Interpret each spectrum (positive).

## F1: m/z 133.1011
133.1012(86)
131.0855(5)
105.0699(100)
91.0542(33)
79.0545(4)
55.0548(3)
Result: Composition C10H13+; not identified further. (p = 1.00). RT 4.0 min.
Peak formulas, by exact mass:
  91.0542 = C7H7+
  105.0699 = C8H9+

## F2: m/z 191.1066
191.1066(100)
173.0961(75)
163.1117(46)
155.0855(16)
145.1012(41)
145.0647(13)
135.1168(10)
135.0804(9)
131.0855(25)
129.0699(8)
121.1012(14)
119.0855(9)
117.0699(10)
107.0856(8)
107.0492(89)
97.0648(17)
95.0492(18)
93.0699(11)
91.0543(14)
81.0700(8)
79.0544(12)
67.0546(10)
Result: Composition C12H15O2+; not identified further. (p = 1.00). RT 4.1 min.
Peak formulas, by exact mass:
  67.0546 = C5H7+
  79.0544 = C6H7+
  81.0700 = C6H9+
  91.0543 = C7H7+
  93.0699 = C7H9+
  95.0492 = C6H7O+
  97.0648 = C6H9O+
  107.0492 = C7H7O+
  107.0856 = C8H11+
  117.0699 = C9H9+
  119.0855 = C9H11+
  129.0699 = C10H9+
  135.0804 = C9H11O+
  145.0647 = C10H9O+
  155.0855 = C12H11+
  163.1117 = C11H15O+
  173.0961 = C12H13O+
  191.1066 = C12H15O2+ precursor

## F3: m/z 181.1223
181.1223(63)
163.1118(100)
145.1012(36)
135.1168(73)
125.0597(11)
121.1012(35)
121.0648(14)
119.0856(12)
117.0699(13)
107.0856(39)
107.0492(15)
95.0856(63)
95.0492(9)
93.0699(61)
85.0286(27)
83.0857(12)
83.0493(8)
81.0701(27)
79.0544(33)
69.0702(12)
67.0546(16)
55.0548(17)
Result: Putatively Dihydroactinidiolide (C11H16O2, [M+H]+): CC1(C)CCCC2(C)OC(=O)C=C12. RT 3.9 min.
Peak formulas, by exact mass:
  55.0548 = C4H7+
  67.0546 = C5H7+
  69.0702 = C5H9+
  79.0544 = C6H7+
  81.0701 = C6H9+
  93.0699 = C7H9+
  95.0492 = C6H7O+
  95.0856 = C7H11+
  107.0492 = C7H7O+
  107.0856 = C8H11+
  119.0856 = C9H11+
  121.0648 = C8H9O+
  125.0597 = C7H9O2+
  163.1118 = C11H15O+
  181.1223 = C11H17O2+ precursor

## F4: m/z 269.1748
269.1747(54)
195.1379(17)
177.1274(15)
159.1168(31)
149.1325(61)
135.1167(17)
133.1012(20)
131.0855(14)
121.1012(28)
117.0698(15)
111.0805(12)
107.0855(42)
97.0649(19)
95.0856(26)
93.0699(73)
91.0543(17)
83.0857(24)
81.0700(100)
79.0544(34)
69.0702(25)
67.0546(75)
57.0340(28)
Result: Composition C15H25O4+; not identified further. (p = 1.00). RT 4.1 min.
Peak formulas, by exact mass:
  57.0340 = C3H5O+
  67.0546 = C5H7+
  69.0702 = C5H9+
  79.0544 = C6H7+
  81.0700 = C6H9+
  83.0857 = C6H11+
  91.0543 = C7H7+
  93.0699 = C7H9+
  95.0856 = C7H11+
  97.0649 = C6H9O+
  107.0855 = C8H11+
  111.0805 = C7H11O+
  117.0698 = C9H9+
  149.1325 = C11H17+
  159.1168 = C12H15+
  177.1274 = C12H17O+
  195.1379 = C12H19O2+
  269.1747 = C15H25O4+ precursor

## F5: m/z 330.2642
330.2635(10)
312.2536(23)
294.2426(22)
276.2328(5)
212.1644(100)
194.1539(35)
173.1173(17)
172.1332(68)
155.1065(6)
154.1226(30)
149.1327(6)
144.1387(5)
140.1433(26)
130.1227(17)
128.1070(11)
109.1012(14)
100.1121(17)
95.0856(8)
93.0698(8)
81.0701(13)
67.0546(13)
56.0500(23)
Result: Ion C18H36NO4+, likely [M+H]+ of C18H35NO4; structure open. (p = 0.82). RT 4.0 min.
Peak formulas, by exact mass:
  56.0500 = C3H6N+
  67.0546 = C5H7+
  81.0701 = C6H9+
  93.0698 = C7H9+
  95.0856 = C7H11+
  100.1121 = C6H14N+
  109.1012 = C8H13+
  128.1070 = C7H14NO+
  130.1227 = C7H16NO+
  140.1433 = C9H18N+
  144.1387 = C8H18NO+
  149.1327 = C11H17+
  154.1226 = C9H16NO+
  155.1065 = C9H15O2+
  172.1332 = C9H18NO2+
  173.1173 = C9H17O3+
  212.1644 = C12H22NO2+
  276.2328 = C18H30NO+
  294.2426 = C18H32NO2+
  312.2536 = C18H34NO3+
  330.2635 = C18H36NO4+ precursor

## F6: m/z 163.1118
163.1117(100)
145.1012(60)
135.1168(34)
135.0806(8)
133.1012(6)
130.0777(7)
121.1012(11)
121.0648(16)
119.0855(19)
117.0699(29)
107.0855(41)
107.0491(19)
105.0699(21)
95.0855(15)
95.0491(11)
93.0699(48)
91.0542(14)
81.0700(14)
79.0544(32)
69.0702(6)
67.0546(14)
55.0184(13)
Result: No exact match. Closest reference: Dihydrojasmonic Acid, CCCCCC1C(=O)CCC1CC(=O)O ([M+H-2H2O]+ 177.1274), shifted by -14.0157 (-CH2). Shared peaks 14, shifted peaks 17. Ion formula C11H15O+. The formula is firmer than the structure. Possibly an in-source product of F3. RT 3.9 min.
Peak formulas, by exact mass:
  55.0184 = C3H3O+
  67.0546 = C5H7+
  69.0702 = C5H9+
  79.0544 = C6H7+
  81.0700 = C6H9+
  91.0542 = C7H7+
  93.0699 = C7H9+
  95.0491 = C6H7O+
  95.0855 = C7H11+
  105.0699 = C8H9+
  107.0491 = C7H7O+
  107.0855 = C8H11+
  117.0699 = C9H9+
  119.0855 = C9H11+
  121.0648 = C8H9O+
  130.0777 = C10H10+•
  135.0806 = C9H11O+
  163.1117 = C11H15O+ precursor

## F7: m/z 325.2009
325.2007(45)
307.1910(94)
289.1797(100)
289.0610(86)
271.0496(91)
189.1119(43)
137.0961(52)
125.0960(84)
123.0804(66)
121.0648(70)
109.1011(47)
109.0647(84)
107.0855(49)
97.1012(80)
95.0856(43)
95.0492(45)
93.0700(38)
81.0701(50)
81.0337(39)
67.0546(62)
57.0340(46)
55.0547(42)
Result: Composition C18H29O5+; not identified further. (p = 0.94). RT 4.0 min.
Peak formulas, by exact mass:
  55.0547 = C4H7+
  57.0340 = C3H5O+
  67.0546 = C5H7+
  81.0337 = C5H5O+
  81.0701 = C6H9+
  93.0700 = C7H9+
  95.0492 = C6H7O+
  95.0856 = C7H11+
  97.1012 = C7H13+
  107.0855 = C8H11+
  109.0647 = C7H9O+
  109.1011 = C8H13+
  121.0648 = C8H9O+
  123.0804 = C8H11O+
  125.0960 = C8H13O+
  137.0961 = C9H13O+
  189.1119 = C9H17O4+
  289.1797 = C18H25O3+
  307.1910 = C18H27O4+
  325.2007 = C18H29O5+ precursor

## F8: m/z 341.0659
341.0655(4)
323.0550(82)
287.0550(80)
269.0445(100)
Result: Composition C18H13O7+; not identified further. (p = 1.00). RT 3.9 min.
Peak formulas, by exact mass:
  269.0445 = C15H9O5+
  287.0550 = C15H11O6+
  323.0550 = C18H11O6+
  341.0655 = C18H13O7+ precursor

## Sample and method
Source given for the study: environmental samples
Mass spectrometer: Q Exactive
Method: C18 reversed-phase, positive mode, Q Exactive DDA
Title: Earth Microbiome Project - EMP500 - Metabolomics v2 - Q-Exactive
